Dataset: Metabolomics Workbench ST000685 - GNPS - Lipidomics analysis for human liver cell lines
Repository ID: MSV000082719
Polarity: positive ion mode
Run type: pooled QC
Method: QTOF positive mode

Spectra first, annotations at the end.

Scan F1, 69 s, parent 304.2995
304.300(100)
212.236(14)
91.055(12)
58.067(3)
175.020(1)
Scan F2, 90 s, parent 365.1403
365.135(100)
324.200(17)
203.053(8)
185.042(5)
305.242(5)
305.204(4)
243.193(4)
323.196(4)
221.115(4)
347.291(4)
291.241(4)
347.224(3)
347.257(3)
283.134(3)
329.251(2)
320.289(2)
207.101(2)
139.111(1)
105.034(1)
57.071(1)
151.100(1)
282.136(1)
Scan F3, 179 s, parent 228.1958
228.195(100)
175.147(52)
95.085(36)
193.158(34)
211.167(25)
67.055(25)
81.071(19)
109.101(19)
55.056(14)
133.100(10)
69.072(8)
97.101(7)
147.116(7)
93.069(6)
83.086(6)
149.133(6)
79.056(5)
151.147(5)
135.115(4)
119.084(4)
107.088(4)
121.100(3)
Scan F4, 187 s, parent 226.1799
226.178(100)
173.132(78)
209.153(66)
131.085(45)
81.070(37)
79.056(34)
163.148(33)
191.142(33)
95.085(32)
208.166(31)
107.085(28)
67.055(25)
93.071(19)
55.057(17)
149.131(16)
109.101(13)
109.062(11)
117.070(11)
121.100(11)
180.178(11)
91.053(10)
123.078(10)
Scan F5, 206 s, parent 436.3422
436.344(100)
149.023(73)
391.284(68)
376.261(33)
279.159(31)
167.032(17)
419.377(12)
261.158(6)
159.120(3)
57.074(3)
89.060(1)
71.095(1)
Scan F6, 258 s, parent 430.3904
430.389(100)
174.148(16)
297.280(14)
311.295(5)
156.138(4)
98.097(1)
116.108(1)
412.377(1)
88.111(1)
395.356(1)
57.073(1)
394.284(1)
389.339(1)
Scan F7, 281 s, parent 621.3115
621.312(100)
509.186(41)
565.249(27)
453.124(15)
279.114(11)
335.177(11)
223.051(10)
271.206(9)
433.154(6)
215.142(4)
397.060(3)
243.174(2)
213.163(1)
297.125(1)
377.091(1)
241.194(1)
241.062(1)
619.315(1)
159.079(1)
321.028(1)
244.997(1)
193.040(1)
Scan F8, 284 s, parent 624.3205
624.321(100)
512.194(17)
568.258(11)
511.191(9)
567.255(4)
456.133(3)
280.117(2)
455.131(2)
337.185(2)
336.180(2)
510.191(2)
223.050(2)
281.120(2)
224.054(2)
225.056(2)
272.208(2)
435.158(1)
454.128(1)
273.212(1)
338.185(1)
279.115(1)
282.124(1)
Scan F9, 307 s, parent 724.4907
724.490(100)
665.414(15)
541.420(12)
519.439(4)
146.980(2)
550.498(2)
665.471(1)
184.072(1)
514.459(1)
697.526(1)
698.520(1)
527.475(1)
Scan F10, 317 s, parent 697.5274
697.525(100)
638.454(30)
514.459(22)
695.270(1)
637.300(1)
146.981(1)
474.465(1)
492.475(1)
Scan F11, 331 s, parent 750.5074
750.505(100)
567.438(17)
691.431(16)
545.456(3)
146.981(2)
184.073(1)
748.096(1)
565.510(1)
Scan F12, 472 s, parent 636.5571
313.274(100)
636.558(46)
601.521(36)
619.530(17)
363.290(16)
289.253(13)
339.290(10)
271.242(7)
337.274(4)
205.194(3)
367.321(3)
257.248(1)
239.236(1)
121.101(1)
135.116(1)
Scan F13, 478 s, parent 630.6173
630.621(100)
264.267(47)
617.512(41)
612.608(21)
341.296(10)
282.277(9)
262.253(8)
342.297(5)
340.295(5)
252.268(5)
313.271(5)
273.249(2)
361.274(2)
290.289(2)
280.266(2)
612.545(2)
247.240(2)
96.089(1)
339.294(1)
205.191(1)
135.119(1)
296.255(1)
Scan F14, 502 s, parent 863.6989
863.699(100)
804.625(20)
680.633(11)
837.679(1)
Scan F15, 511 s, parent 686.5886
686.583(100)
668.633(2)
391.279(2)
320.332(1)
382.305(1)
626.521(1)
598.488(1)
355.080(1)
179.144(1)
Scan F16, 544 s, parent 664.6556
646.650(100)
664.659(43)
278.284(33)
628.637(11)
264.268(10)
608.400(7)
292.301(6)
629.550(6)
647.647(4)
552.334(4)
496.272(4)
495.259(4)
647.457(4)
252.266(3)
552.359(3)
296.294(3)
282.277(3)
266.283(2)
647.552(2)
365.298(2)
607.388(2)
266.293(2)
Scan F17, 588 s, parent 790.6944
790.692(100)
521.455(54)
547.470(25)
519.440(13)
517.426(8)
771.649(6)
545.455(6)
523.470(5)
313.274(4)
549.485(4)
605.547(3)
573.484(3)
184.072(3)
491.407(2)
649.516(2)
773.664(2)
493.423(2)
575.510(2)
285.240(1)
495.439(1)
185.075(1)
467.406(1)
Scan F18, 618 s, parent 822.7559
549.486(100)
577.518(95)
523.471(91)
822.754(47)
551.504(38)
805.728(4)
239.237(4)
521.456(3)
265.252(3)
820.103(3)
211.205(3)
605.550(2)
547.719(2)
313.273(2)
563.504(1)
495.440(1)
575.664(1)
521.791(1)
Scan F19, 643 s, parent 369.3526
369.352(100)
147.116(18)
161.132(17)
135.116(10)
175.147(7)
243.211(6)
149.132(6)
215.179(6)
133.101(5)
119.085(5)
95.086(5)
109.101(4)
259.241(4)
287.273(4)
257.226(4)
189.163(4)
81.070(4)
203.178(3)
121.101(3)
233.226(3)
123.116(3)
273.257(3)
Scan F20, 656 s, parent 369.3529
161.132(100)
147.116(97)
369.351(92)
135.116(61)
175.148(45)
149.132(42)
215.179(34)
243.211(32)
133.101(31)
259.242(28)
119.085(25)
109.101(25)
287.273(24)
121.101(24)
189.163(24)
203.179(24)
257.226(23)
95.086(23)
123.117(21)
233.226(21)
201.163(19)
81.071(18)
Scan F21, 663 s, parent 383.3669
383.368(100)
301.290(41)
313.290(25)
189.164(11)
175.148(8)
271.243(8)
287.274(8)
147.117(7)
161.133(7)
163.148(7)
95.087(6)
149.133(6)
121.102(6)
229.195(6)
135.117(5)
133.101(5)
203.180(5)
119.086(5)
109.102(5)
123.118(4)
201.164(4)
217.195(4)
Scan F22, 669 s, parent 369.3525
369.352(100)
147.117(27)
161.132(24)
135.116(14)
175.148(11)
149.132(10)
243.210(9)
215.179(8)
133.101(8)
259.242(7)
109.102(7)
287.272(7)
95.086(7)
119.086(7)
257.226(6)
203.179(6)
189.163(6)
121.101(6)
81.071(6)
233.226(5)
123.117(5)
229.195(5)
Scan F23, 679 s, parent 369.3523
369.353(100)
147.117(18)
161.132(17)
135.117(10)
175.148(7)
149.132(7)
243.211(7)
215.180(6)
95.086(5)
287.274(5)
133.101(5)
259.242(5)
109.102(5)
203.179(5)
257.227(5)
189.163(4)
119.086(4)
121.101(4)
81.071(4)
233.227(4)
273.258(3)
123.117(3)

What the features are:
F1 (304.2995): Benzododecinium, CCCCCCCCCCCC[N+](C)(C)Cc1ccccc1 or a close isomer (C21H38N, [M]+).
Annotated peaks: 91.055 C7H7+ | 212.236 C14H30N+ (loss of C7H8) | 304.300 C21H38N+ precursor
Candidates for C21H38N [M]+, with the chance of each: Benzododecinium, CCCCCCCCCCCC[N+](C)(C)Cc1ccccc1: 96% | other: 4%
F2 (365.1403): Unassigned.
F3 (228.1958): The ion is C13H26NO2+.
Annotated peaks: 83.086 C6H11+ | 93.069 C7H9+ | 95.085 C7H11+ | 97.101 C7H13+ | 109.101 C8H13+ | 121.100 C9H13+ | 133.100 C10H13+ (loss of C3H13NO2) | 147.116 C11H15+ (loss of C2H11NO2) | 149.133 C11H17+ (loss of C2H9NO2) | 151.147 C11H19+ (loss of C2H7NO2) | 175.147 C13H19+ (loss of 2 H2O + NH3) | 193.158 C13H21O+ (loss of H2O + NH3) | 228.195 C13H26NO2+ precursor
F4 (226.1799): The ion is C13H24NO2+. Confidence 1.00.
Annotated peaks: 81.070 C6H9+ | 91.053 C7H7+ | 95.085 C7H11+ | 107.085 C8H11+ | 109.101 C8H13+ | 117.070 C9H9+ | 131.085 C10H11+ (loss of C3H13NO2) | 163.148 C12H19+ (loss of CH5NO2) | 173.132 C13H17+ (loss of 2 H2O + NH3) | 209.153 C13H21O2+ (loss of NH3) | 226.178 C13H24NO2+ precursor
F5 (436.3422): C26H46NO4+; most likely C26H42O4 as [M+NH4]+. No structure assigned.
Annotated peaks: 149.023 C8H5O3+ | 279.159 C16H23O4+ | 376.261 C23H36O4+• | 391.284 C24H39O4+ (loss of C2H7N) | 436.344 C26H46NO4+ precursor
F6 (430.3904): C25H52NO4+; most likely C25H51NO4 as [M+H]+. No structure assigned. Confidence 0.96.
Annotated peaks: 88.111 C5H14N+ | 98.097 C6H12N+ | 156.138 C9H18NO+ | 174.148 C9H20NO2+ | 297.280 C19H37O2+ | 311.295 C20H39O2+ | 412.377 C25H50NO3+ (loss of H2O) | 430.389 C25H52NO4+ precursor
Candidates for C25H51NO4 [M+H]+, with the chance of each: CCCCCCCCCCCCCCCC(=O)OC(C)CN(CC(C)O)CC(C)O (in silico): 17% | other: 83%
F7 (621.3115): C33H51O7P2+; most likely C33H50O7P2 as [M+H]+. No structure assigned. Class: Benzene and substituted derivatives.
Annotated peaks: 215.142 C15H19O+ | 223.051 C11H12O3P+ | 271.206 C19H27O+ | 279.114 C15H20O3P+ | 397.060 C17H19O7P2+ | 433.154 C19H31O7P2+ | 453.124 C21H27O7P2+ | 509.186 C25H35O7P2+ | 565.249 C29H43O7P2+ (loss of C4H8) | 621.312 C33H51O7P2+ precursor
Candidates for C33H50O7P2 [M+H]+, with the chance of each: CC(C)(C)c1ccc(OP2OCC3(CO2)COP(=O)(Oc2ccc(C(C)(C)C)cc2C(C)(C)C)OC3)c(C(C)(C)C)c1: 30% | CC(C)(C)c1ccc(OP2(=O)OCC3(CO2)COP(=O)(c2ccc(C(C)(C)C)cc2C(C)(C)C)OC3)c(C(C)(C)C)c1 (in silico): 4% | other: 66%
F8 (624.3205): No annotation.
F9 (724.4907): C38H72NNaO8P+; most likely C38H72NO8P as [M+Na]+. No structure assigned. Class: Glycerophospholipids. Confidence 0.99.
Annotated peaks: 665.414 C35H63NaO8P+ (loss of C3H9N) | 724.490 C38H72NNaO8P+ precursor
F10 (697.5274): [M+Na]+ of SM 32:1;O2, C37H75N2O6P.
Annotated peaks: 638.454 C34H66NNaO6P+ (loss of C3H9N) | 697.525 C37H75N2NaO6P+ precursor
F11 (750.5074): C40H74NNaO8P+; most likely C40H74NO8P as [M+Na]+. No structure assigned. Class: Glycerophospholipids.
Annotated peaks: 146.981 C2H5NaO4P+ | 691.431 C37H65NaO8P+ (loss of C3H9N) | 750.505 C40H74NNaO8P+ precursor
F12 (636.5571): diacylglycerol; DG 16:0_20:3; C39H70O5; [M+NH4]+. Double-bond positions are not determined.
Annotated peaks: 271.242 C20H31+ | 289.253 C20H33O+ | 313.274 C19H37O3+ | 339.290 C21H39O3+ | 363.290 C23H39O3+ | 601.521 C39H69O4+ (loss of H2O + NH3) | 619.530 C39H71O5+ (loss of NH3) | 636.558 C39H74NO5+ precursor
F13 (630.6173): ceramide; Cer 18:1;O2/24:1; C42H81NO3; [M+H-H2O]+.
Annotated peaks: 252.268 C17H34N+ | 262.253 C18H32N+ | 264.267 C18H34N+ | 282.277 C18H36NO+ | 612.608 C42H78NO+ (loss of H2O) | 630.621 C42H80NO2+ precursor
F14 (863.6989): C49H97N2NaO6P+; most likely C49H97N2O6P as [M+Na]+. No structure assigned. Class: Sphingolipids.
Annotated peaks: 804.625 C46H88NNaO6P+ (loss of C3H9N) | 863.699 C49H97N2NaO6P+ precursor
F15 (686.5886): Unassigned.
F16 (664.6556): C43H86NO3+; most likely C43H85NO3 as [M+H]+. No structure assigned. Confidence 0.96.
Annotated peaks: 264.268 C18H34N+ | 278.284 C19H36N+ | 292.301 C20H38N+ | 628.637 C43H82NO+ (loss of 2 H2O) | 646.650 C43H84NO2+ (loss of H2O) | 664.659 C43H86NO3+ precursor
F17 (790.6944): Lipid: TG 46:3 (C49H88O6, [M+NH4]+). Only the total of carbons and double bonds is known.
Annotated peaks: 313.274 C19H37O3+ | 491.407 C31H55O4+ | 517.426 C33H57O4+ | 519.440 C33H59O4+ | 521.455 C33H61O4+ | 523.470 C33H63O4+ | 545.455 C35H61O4+ | 547.470 C35H63O4+ | 549.485 C35H65O4+ | 573.484 C37H65O4+ | 605.547 C39H73O4+ | 790.692 C49H92NO6+ precursor
F18 (822.7559): [M+NH4]+ of TG 48:1, C51H96O6 (rule-based lipid annotation). Sum composition; the individual chains are not resolved.
Annotated peaks: 523.471 C33H63O4+ | 549.486 C35H65O4+ | 551.504 C35H67O4+ | 577.518 C37H69O4+ | 805.728 C51H97O6+ (loss of NH3) | 822.754 C51H100NO6+ precursor
F19 (369.3526): The ion is C27H45+. Class: Steroids and steroid derivatives.
Annotated peaks: 81.070 C6H9+ | 95.086 C7H11+ | 109.101 C8H13+ | 119.085 C9H11+ | 121.101 C9H13+ | 123.116 C9H15+ | 133.101 C10H13+ | 135.116 C10H15+ | 147.116 C11H15+ | 149.132 C11H17+ | 161.132 C12H17+ | 175.147 C13H19+ | 189.163 C14H21+ | 203.178 C15H23+ | 215.179 C16H23+ | 233.226 C17H29+ | 243.211 C18H27+ | 257.226 C19H29+ | 259.241 C19H31+ | 273.257 C20H33+ (loss of C7H12) | 287.273 C21H35+ (loss of C6H10) | 369.352 C27H45+ precursor
F20 (369.3529): The ion is C27H45+. Class: Steroids and steroid derivatives. Confidence 1.00.
Annotated peaks: 95.086 C7H11+ | 109.101 C8H13+ | 119.085 C9H11+ | 121.101 C9H13+ | 123.117 C9H15+ | 133.101 C10H13+ | 135.116 C10H15+ | 147.116 C11H15+ | 149.132 C11H17+ | 161.132 C12H17+ | 175.148 C13H19+ | 189.163 C14H21+ | 201.163 C15H21+ | 203.179 C15H23+ | 215.179 C16H23+ | 233.226 C17H29+ | 243.211 C18H27+ | 257.226 C19H29+ | 259.242 C19H31+ | 287.273 C21H35+ (loss of C6H10) | 369.351 C27H45+ precursor
F21 (383.3669): The ion is C28H47+.
Annotated peaks: 109.102 C8H13+ | 119.086 C9H11+ | 121.102 C9H13+ | 123.118 C9H15+ | 133.101 C10H13+ | 135.117 C10H15+ | 147.117 C11H15+ | 149.133 C11H17+ | 161.133 C12H17+ | 163.148 C12H19+ | 175.148 C13H19+ | 189.164 C14H21+ | 201.164 C15H21+ | 203.180 C15H23+ | 217.195 C16H25+ | 229.195 C17H25+ | 271.243 C20H31+ | 287.274 C21H35+ (loss of C7H12) | 301.290 C22H37+ (loss of C6H10) | 313.290 C23H37+ (loss of C5H10) | 383.368 C28H47+ precursor
F22 (369.3525): The ion is C27H45+.
Annotated peaks: 95.086 C7H11+ | 109.102 C8H13+ | 119.086 C9H11+ | 121.101 C9H13+ | 123.117 C9H15+ | 133.101 C10H13+ | 135.116 C10H15+ | 147.117 C11H15+ | 149.132 C11H17+ | 161.132 C12H17+ | 175.148 C13H19+ | 189.163 C14H21+ | 203.179 C15H23+ | 215.179 C16H23+ | 229.195 C17H25+ | 233.226 C17H29+ | 243.210 C18H27+ | 257.226 C19H29+ | 259.242 C19H31+ | 287.272 C21H35+ (loss of C6H10) | 369.352 C27H45+ precursor
F23 (369.3523): The ion is C27H45+. Confidence 1.00.
Annotated peaks: 81.071 C6H9+ | 95.086 C7H11+ | 109.102 C8H13+ | 119.086 C9H11+ | 121.101 C9H13+ | 123.117 C9H15+ | 133.101 C10H13+ | 135.117 C10H15+ | 147.117 C11H15+ | 149.132 C11H17+ | 161.132 C12H17+ | 175.148 C13H19+ | 189.163 C14H21+ | 203.179 C15H23+ | 215.180 C16H23+ | 233.227 C17H29+ | 243.211 C18H27+ | 257.227 C19H29+ | 259.242 C19H31+ | 273.258 C20H33+ (loss of C7H12) | 287.274 C21H35+ (loss of C6H10) | 369.353 C27H45+ precursor
